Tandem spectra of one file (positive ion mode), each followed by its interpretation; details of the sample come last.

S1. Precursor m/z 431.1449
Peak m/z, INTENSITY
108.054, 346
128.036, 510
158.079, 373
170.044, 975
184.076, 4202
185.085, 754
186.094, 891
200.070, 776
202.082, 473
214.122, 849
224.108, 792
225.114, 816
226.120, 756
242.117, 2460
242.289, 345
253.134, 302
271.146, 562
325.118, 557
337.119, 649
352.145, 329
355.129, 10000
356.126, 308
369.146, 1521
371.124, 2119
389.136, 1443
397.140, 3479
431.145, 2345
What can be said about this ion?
Not annotated. It comes off at 6.8 min.

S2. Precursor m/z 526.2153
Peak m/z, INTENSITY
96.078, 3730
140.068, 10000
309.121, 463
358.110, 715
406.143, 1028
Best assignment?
No confident match or formula. It comes off at 7.0 min.

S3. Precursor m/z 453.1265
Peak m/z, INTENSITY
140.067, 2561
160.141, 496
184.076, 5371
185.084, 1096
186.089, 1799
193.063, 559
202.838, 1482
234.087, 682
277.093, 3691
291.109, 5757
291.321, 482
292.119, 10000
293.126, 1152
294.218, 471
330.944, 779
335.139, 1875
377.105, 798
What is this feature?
Not annotated. It comes off at 6.8 min.

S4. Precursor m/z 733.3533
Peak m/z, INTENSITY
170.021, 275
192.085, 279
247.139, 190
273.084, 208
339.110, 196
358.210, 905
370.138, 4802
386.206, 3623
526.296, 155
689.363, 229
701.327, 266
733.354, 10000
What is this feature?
Unassigned. It comes off at 6.9 min.

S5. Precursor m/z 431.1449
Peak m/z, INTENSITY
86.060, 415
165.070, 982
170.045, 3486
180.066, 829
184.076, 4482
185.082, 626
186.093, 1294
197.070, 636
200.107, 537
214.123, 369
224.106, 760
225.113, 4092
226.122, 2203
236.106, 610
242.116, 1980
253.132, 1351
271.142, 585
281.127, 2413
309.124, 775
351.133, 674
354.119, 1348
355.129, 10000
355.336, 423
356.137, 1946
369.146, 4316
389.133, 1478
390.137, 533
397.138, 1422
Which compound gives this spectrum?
Unknown. It comes off at 6.8 min.

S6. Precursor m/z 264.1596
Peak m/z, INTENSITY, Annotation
60.080, 533, 
69.069, 1263, C5H9+
77.039, 462, C6H5+
93.069, 839, 
97.098, 343, 
128.034, 624, C5H6NO3+
136.038, 1299, 
140.034, 10000, C6H6NO3+
141.037, 883, 
154.049, 4141, C7H8NO3+
168.065, 2051, C8H10NO3+ (C7H12 lost)
180.067, 1462, 
182.081, 2075, C9H12NO3+ (C6H10 lost)
247.149, 304, 
264.159, 6597, C15H22NO3+ precursor
What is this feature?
Likely formula C15H21NO3 ([M+H]+, ion C15H22NO3+). Estimated probability 0.94. It comes off at 6.8 min.
Possible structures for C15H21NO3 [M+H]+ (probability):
  Pyridoxatin, C=CC1CC(C)CC(C)C1c1c(O)ccn(O)c1=O: 0.38
  CC1CCC2C(C1)c1c(ccn(O)c1=O)OC2(C)C: 0.11
  C=C(C)C1CCC(C)CC1c1c(O)ccn(O)c1=O: 0.07
  CC1CC(C)C2c3c(ccn(O)c3=O)OC(C)C2C1 (in silico): 0.05
  other: 0.39

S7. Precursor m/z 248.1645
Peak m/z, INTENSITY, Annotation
46.993, 359, 
55.017, 547, C3H3O+
55.054, 2786, C4H7+
70.029, 989, C3H4NO+
81.068, 332, 
82.028, 2559, C4H4NO+
83.085, 462, C6H11+
92.048, 559, C6H6N+
93.056, 338, 
95.086, 418, 
96.044, 629, C5H6NO+
108.080, 327, 
117.056, 412, 
120.044, 452, C7H6NO+
124.039, 10000, C6H6NO2+
133.051, 898, 
136.038, 649, 
138.054, 1648, C7H8NO2+
Annotation?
Likely formula C15H21NO2 ([M+H]+, ion C15H22NO2+). Estimated probability 0.97. It comes off at 6.8 min.
Possible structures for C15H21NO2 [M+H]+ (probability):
  CC1CC(C)C2c3c(cc[nH]c3=O)OC(C)C2C1: 0.09
  C=CC1CC(C)CC(C)C1c1c(O)cc[nH]c1=O: 0.07
  C=CC1CC(C)CC(C)C1c1cn(O)ccc1=O (in silico): 0.04
  CC1CCC2C(C1)c1c(cc[nH]c1=O)OC2(C)C: 0.04
  other: 0.76

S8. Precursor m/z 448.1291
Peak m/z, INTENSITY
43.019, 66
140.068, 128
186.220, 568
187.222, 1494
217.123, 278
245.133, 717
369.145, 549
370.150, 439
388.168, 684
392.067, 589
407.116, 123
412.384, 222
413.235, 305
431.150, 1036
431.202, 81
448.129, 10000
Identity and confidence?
Unassigned. It comes off at 6.9 min.

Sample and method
Species: Aspergillus section Flavi
Acquired on: Agilent Quadrupole Time-of-Flight LC/MS
Time: 7 days
Extract: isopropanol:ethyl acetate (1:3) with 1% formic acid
Material: agar culture plugs
Medium: Czapek yeast agar (CYA)
Dataset: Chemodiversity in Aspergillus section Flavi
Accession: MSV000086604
